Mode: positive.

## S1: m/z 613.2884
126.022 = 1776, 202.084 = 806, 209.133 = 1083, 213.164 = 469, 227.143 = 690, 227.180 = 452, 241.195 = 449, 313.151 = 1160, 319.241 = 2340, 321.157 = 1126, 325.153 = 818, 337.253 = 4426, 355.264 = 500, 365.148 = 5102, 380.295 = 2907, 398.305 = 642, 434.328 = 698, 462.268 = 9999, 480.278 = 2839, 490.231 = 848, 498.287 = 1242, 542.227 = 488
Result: Not annotated. Retention time: 171 s.

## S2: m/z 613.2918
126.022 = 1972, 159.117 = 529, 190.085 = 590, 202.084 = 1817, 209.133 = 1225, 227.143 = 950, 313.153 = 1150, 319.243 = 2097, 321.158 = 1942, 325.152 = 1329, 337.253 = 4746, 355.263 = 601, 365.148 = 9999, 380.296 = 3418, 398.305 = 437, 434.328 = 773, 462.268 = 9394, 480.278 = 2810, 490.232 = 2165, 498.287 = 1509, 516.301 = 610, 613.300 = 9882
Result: Not annotated. Retention time: 172 s.

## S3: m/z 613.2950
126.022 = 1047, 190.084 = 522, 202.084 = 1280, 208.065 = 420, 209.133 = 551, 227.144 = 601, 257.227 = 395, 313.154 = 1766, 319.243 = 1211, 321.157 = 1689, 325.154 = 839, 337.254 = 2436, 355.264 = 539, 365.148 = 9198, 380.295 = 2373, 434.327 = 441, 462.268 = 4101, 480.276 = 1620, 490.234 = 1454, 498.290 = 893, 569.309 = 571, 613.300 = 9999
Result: No annotation. Retention time: 172 s.

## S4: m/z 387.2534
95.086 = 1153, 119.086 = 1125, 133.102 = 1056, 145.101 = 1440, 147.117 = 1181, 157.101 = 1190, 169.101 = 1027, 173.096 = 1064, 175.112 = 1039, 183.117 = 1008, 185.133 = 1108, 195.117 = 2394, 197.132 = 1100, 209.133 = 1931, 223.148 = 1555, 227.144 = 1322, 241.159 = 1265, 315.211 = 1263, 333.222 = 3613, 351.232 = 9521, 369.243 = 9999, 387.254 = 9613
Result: The ion is C24H35O4+. Retention time: 173 s.
Annotated peaks: 95.086 C7H11+ | 119.086 C9H11+ | 133.102 C10H13+ | 145.101 C11H13+ | 147.117 C11H15+ | 157.101 C12H13+ | 169.101 C13H13+ | 173.096 C12H13O+ | 175.112 C12H15O+ | 183.117 C14H15+ | 185.133 C14H17+ | 195.117 C15H15+ (C9H20O4 lost) | 197.132 C15H17+ (C9H18O4 lost) | 209.133 C16H17+ (C8H18O4 lost) | 223.148 C17H19+ (C7H16O4 lost) | 227.144 C16H19O+ (C8H16O3 lost) | 241.159 C17H21O+ (C7H14O3 lost) | 315.211 C24H27+ (H8O4 lost) | 333.222 C24H29O+ (3 H2O lost) | 351.232 C24H31O2+ (2 H2O lost) | 369.243 C24H33O3+ (H2O lost) | 387.254 precursor

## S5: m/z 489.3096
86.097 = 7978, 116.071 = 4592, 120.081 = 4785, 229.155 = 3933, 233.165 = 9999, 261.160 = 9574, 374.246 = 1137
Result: Ion C26H41N4O5+, likely [M+H]+ of C26H40N4O5; structure open. Class: Polypeptides. Retention time: 175 s.
Annotated peaks: 86.097 C5H12N+ | 116.071 C5H10NO2+ | 120.081 C8H10N+ | 229.155 C11H21N2O3+ | 233.165 C14H21N2O+ | 261.160 C15H21N2O2+
Structure candidates for C26H40N4O5 [M+H]+, most likely first: CCC(C)C(N)C(=O)NC(Cc1ccccc1)C(=O)NC(C(=O)N1CCCC1C(=O)O)C(C)CC (in silico): 9% | CCC(C)C(N)C(=O)NC(Cc1ccccc1)C(=O)NC(CC(C)C)C(=O)N1CCCC1C(=O)O (in silico): 3% | CCC(C)C(NC(=O)C(Cc1ccccc1)NC(=O)C(N)CC(C)C)C(=O)N1CCCC1C(=O)O (in silico): 3% | something else: 85%

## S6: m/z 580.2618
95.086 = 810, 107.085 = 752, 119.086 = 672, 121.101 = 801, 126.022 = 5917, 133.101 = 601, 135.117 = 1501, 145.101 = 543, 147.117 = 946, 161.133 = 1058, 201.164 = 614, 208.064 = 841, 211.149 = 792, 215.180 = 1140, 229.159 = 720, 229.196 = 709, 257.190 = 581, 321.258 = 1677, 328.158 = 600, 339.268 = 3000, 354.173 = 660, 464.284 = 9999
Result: Level 3: C26H45NO9S2 | [M+H]+ | CC(CCC(=O)NCCS(=O)(=O)O)C1CCC2C3CCC4CC(OS(=O)(=O)O)CCC4(C)C3CC(O)C12C or isomer Alternative with the same formula: CC(CCC(=O)NCCS(=O)(=O)O)C1CCC2C3C(O)CC4CC(OS(=O)(=O)O)CCC4(C)C3CCC12C. Retention time: 179 s.
Annotated peaks: 107.085 C8H11+ | 121.101 C9H13+ | 126.022 C2H8NO3S+ | 133.101 C10H13+ | 135.117 C10H15+ | 147.117 C11H15+ | 161.133 C12H17+ | 201.164 C15H21+ | 208.064 C7H14NO4S+ | 211.149 C16H19+ | 215.180 C16H23+ | 229.159 C16H21O+ | 229.196 C17H25+ | 257.190 C18H25O+ | 321.258 C24H33+ | 328.158 C16H26NO4S+ | 339.268 C24H35O+ | 354.173 C18H28NO4S+

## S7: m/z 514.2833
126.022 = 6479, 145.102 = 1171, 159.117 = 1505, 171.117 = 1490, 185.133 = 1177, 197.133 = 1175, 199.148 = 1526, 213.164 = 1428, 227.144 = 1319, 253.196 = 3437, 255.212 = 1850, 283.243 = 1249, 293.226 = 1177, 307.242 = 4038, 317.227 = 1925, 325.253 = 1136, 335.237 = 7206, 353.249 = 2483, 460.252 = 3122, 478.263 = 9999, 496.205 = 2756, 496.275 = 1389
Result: Ion C26H44NO7S+, likely [M+H]+ of C26H43NO7S; structure open. Class: Steroids and steroid derivatives. Retention time: 179 s.
Annotated peaks: 126.022 C2H8NO3S+ | 145.102 C11H13+ | 159.117 C12H15+ | 171.117 C13H15+ | 185.133 C14H17+ | 197.133 C15H17+ | 199.148 C15H19+ | 213.164 C16H21+ | 227.144 C16H19O+ | 253.196 C19H25+ | 255.212 C19H27+ | 283.243 C21H31+ | 307.242 C23H31+ | 317.227 C24H29+ (C2H15NO7S lost) | 325.253 C23H33O+ (C3H11NO6S lost) | 335.237 C24H31O+ (C2H13NO6S lost) | 353.249 C24H33O2+ (C2H11NO5S lost) | 460.252 C26H38NO4S+ (3 H2O lost) | 478.263 C26H40NO5S+ (2 H2O lost) | 496.275 C26H42NO6S+ (H2O lost)
Structure candidates for C26H43NO7S [M+H]+, most likely first: CC(=CCC(=O)NCCS(=O)(=O)O)C1CCC2C3C(O)C(O)C4CC(O)CCC4(C)C3CCC12C (in silico): 17% | CC(=CCC(=O)NCCS(=O)(=O)O)C1CCC2C3C(O)CC4CC(O)CCC4(C)C3CC(O)C12C (in silico): 4% | something else: 79%

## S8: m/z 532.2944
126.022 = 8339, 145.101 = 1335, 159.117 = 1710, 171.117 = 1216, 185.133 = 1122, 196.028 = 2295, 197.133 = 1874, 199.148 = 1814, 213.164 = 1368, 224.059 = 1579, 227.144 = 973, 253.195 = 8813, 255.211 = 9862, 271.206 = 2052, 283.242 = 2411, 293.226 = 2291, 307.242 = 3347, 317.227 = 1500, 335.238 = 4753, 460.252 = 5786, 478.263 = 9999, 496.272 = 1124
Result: Ion C26H46NO8S+, likely [M+H]+ of C26H45NO8S; structure open. Class: Steroids and steroid derivatives. Retention time: 179 s.
Annotated peaks: 126.022 C2H8NO3S+ | 145.101 C11H13+ | 159.117 C12H15+ | 171.117 C13H15+ | 185.133 C14H17+ | 196.028 C5H10NO5S+ | 197.133 C15H17+ | 199.148 C15H19+ | 213.164 C16H21+ | 224.059 C7H14NO5S+ | 227.144 C16H19O+ | 253.195 C19H25+ | 255.211 C19H27+ | 271.206 C19H27O+ | 283.242 C21H31+ | 307.242 C23H31+ | 317.227 C24H29+ | 335.238 C24H31O+ (C2H15NO7S lost) | 460.252 C26H38NO4S+ (H8O4 lost) | 478.263 C26H40NO5S+ (3 H2O lost) | 496.272 C26H42NO6S+ (2 H2O lost)

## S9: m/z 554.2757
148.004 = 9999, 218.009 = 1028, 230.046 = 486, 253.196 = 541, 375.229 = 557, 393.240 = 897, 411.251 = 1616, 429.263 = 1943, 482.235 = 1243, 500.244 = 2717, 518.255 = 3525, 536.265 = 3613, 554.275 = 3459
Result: Ion C26H45NNaO8S+, likely [M+Na]+ of C26H45NO8S; structure open. Class: Steroids and steroid derivatives. Retention time: 180 s.
Annotated peaks: 429.263 C24H38NaO5+ (C2H7NO3S lost) | 536.265 C26H43NNaO7S+ (H2O lost) | 554.275 precursor
Structure candidates for C26H45NO8S [M+Na]+, most likely first: CC(CCC(=O)NCCS(=O)(=O)O)C1CCC2C3C(O)C(O)C4CC(O)CCC4(C)C3CC(O)C12C (in silico): 8% | CC(CCC(=O)NCCS(=O)(=O)O)C1CCC2C3C(O)CC4C(O)C(O)CCC4(C)C3CC(O)C12C: 4% | something else: 88%

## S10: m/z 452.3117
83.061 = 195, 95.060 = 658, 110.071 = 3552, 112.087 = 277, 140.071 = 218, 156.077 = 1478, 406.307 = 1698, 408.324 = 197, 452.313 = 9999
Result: Ion C24H42N3O5+, likely [M+H]+ of C24H41N3O5; structure open. Class: Carboxylic acids and derivatives. Retention time: 180 s.
Annotated peaks: 83.061 C4H7N2+ | 95.060 C5H7N2+ | 110.071 C5H8N3+ | 112.087 C5H10N3+ | 140.071 C7H10NO2+ | 156.077 C6H10N3O2+ | 406.307 C23H40N3O3+ (CH2O2 lost) | 408.324 C23H42N3O3+ (CO2 lost) | 452.313 precursor
Structure candidates for C24H41N3O5 [M+H]+, most likely first: O=C(O)CCCCCCCCCCCCCCCCC(=O)NC(Cc1cnc[nH]1)C(=O)O (in silico): 9% | O=C(CCCCCCCC1OC1CCCCCCCCO)NC(Cc1cnc[nH]1)C(=O)O (in silico): 5% | something else: 86%

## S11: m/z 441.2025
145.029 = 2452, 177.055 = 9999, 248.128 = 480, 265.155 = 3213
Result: [M+H]+, C24H28N2O6, COc1cc(C=CC(=O)NCCCCNC(=O)C=Cc2ccc(O)c(OC)c2)ccc1O, Diferuloyl putrescine [level 2]. Class: Phenols. Retention time: 180 s.
Annotated peaks: 145.029 C9H5O2+ | 177.055 C10H9O3+ feruloyl acylium | 248.128 C14H18NO3+ from *CCCCNC(=O)C=Cc1ccc(O)c(OC)c1 | 265.155 C14H21N2O3+ from *NCCCCNC(=O)C=Cc1ccc(O)c(OC)c1

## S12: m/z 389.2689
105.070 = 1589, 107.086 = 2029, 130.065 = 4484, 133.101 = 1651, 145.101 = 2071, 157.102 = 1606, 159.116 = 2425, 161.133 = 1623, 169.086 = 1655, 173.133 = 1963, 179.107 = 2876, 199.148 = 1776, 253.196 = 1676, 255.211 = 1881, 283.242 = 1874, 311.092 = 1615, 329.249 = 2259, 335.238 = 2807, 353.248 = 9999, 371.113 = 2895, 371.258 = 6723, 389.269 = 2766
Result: The ion is C24H37O4+. Retention time: 182 s.
Annotated peaks: 105.070 C8H9+ | 107.086 C8H11+ | 133.101 C10H13+ | 145.101 C11H13+ | 157.102 C12H13+ | 159.116 C12H15+ | 161.133 C12H17+ | 169.086 C9H13O3+ | 173.133 C13H17+ | 179.107 C11H15O2+ | 199.148 C15H19+ (C9H18O4 lost) | 253.196 C19H25+ (C5H12O4 lost) | 255.211 C19H27+ (C5H10O4 lost) | 283.242 C21H31+ (C3H6O4 lost) | 329.249 C22H33O2+ (C2H4O2 lost) | 335.238 C24H31O+ (3 H2O lost) | 353.248 C24H33O2+ (2 H2O lost) | 371.258 C24H35O3+ (H2O lost) | 389.269 precursor

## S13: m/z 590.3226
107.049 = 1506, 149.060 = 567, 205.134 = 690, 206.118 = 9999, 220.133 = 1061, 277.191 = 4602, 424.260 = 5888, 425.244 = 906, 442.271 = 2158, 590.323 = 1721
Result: Ion C34H44N3O6+, likely [M+H]+ of C34H43N3O6; structure open. Class: Phenols. Retention time: 184 s.
Annotated peaks: 107.049 C7H7O+ | 149.060 C9H9O2+ | 205.134 C12H17N2O+ | 206.118 C12H16NO2+ | 220.133 C13H18NO2+ | 277.191 C16H25N2O2+ | 424.260 C25H34N3O3+ (C9H10O3 lost) | 425.244 C25H33N2O4+ (C9H11NO2 lost) | 442.271 C25H36N3O4+ (C9H8O2 lost) | 590.323 precursor
Structure candidates for C34H43N3O6 [M+H]+, most likely first: O=C(CCc1ccc(O)cc1)NCCCCN(CCCNC(=O)CCc1ccc(O)cc1)C(=O)CCc1ccc(O)cc1 (in silico): 20% | something else: 80%

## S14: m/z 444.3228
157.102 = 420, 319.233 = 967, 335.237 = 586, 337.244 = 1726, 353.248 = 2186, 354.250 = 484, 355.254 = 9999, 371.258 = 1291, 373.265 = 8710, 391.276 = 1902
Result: Unknown. Retention time: 185 s.

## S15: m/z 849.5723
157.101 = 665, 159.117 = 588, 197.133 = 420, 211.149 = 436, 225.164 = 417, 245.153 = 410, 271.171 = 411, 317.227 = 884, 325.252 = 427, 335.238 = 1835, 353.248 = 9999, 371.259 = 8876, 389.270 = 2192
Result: The ion is C48H81O12+. Class: Steroids and steroid derivatives. Retention time: 186 s.
Annotated peaks: 157.101 C12H13+ | 159.117 C12H15+ | 197.133 C15H17+ | 211.149 C16H19+ | 225.164 C17H21+ | 245.153 C16H21O2+ | 317.227 C24H29+ | 335.238 C24H31O+ | 353.248 C24H33O2+ | 371.259 C24H35O3+ | 389.270 C24H37O4+
Structure candidates for C24H40O6 [2M+H]+, most likely first: CC(CCC(=O)O)C1CCC2C3C(O)C(O)C4CC(O)CCC4(C)C3CC(O)C12C: 30% | 1beta-Hydroxycholic acid, CC(CCC(=O)O)C1CCC2C3C(O)CC4CC(O)CC(O)C4(C)C3CC(O)C12C: 7% | 2b-Hydroxycholate, CC(CCC(=O)O)C1CCC2C3C(O)CC4CC(O)C(O)CC4(C)C3CC(O)C12C: 6% | CC(CCC(=O)O)C1CCC2C3C(O)CC4(O)CC(O)CCC4(C)C3CC(O)C12C: 4% | something else: 53%

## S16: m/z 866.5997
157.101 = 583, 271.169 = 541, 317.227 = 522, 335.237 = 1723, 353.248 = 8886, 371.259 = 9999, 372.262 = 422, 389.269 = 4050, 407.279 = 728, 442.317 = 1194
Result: The ion is C48H84NO12+. This ion alone may not settle the call. Retention time: 186 s.
Annotated peaks: 157.101 C12H13+ | 271.169 C18H23O2+ | 317.227 C24H29+ | 335.237 C24H31O+ | 353.248 C24H33O2+ | 371.259 C24H35O3+ | 389.269 C24H37O4+ | 407.279 C24H39O5+ | 442.317 C24H44NO6+

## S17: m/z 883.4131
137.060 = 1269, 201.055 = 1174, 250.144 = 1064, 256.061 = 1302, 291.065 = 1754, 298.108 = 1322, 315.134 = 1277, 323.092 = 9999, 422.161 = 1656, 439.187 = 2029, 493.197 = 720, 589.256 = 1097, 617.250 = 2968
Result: Not annotated. Retention time: 187 s.

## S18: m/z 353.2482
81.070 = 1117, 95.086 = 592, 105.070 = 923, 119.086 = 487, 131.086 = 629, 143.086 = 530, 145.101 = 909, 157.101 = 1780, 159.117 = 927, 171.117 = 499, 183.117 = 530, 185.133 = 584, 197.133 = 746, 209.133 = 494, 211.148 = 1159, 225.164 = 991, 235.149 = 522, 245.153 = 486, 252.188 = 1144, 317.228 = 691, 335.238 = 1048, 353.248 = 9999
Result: The ion is C24H33O2+. Class: Steroids and steroid derivatives. Possibly formed in the source. Co-elutes with S14, which gives this ion as a fragment: possibly formed in the source. Retention time: 187 s.
Annotated peaks: 81.070 C6H9+ | 95.086 C7H11+ | 105.070 C8H9+ | 119.086 C9H11+ | 131.086 C10H11+ | 143.086 C11H11+ | 145.101 C11H13+ | 157.101 C12H13+ (C12H20O2 lost) | 159.117 C12H15+ (C12H18O2 lost) | 171.117 C13H15+ (C11H18O2 lost) | 183.117 C14H15+ (C10H18O2 lost) | 185.133 C14H17+ (C10H16O2 lost) | 197.133 C15H17+ (C9H16O2 lost) | 209.133 C16H17+ (C8H16O2 lost) | 211.148 C16H19+ (C8H14O2 lost) | 225.164 C17H21+ (C7H12O2 lost) | 235.149 C18H19+ (C6H14O2 lost) | 245.153 C16H21O2+ (C8H12 lost) | 252.188 C19H24+• | 317.228 C24H29+ (2 H2O lost) | 335.238 C24H31O+ (H2O lost) | 353.248 precursor

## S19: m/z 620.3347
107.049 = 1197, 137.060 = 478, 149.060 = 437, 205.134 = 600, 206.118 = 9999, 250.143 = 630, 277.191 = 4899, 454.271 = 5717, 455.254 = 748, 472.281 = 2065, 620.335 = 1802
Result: No confident match or formula. Retention time: 187 s.

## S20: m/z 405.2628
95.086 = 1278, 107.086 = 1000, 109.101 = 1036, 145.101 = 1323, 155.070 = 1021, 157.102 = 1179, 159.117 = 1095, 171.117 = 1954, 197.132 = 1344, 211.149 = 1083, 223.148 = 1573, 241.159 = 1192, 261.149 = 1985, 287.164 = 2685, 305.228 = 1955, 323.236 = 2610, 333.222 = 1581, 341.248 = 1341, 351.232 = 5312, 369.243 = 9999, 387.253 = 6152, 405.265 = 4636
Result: The ion is C24H37O5+. Class: Steroids and steroid derivatives. Possibly formed in the source. Retention time: 187 s.
Annotated peaks: 95.086 C7H11+ | 107.086 C8H11+ | 109.101 C8H13+ | 145.101 C11H13+ | 155.070 C8H11O3+ | 157.102 C12H13+ | 159.117 C12H15+ | 171.117 C13H15+ | 197.132 C15H17+ | 211.149 C16H19+ (C8H18O5 lost) | 241.159 C17H21O+ (C7H16O4 lost) | 261.149 C16H21O3+ (C8H16O2 lost) | 287.164 C18H23O3+ (C6H14O2 lost) | 305.228 C23H29+ (CH8O5 lost) | 323.236 C23H31O+ (CH6O4 lost) | 333.222 C24H29O+ (H8O4 lost) | 341.248 C23H33O2+ (CH2O2 + H2O lost) | 351.232 C24H31O2+ (3 H2O lost) | 369.243 C24H33O3+ (2 H2O lost) | 387.253 C24H35O4+ (H2O lost) | 405.265 precursor

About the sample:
Sample origin: Mus musculus
Instrument: Q Exactive
This injection: extract: 50% methanol in water; material: feces; method: LC-MS/MS positive mode, Q Exactive, C18
Dataset: Sex differences in HCC mouse fecal
Accession: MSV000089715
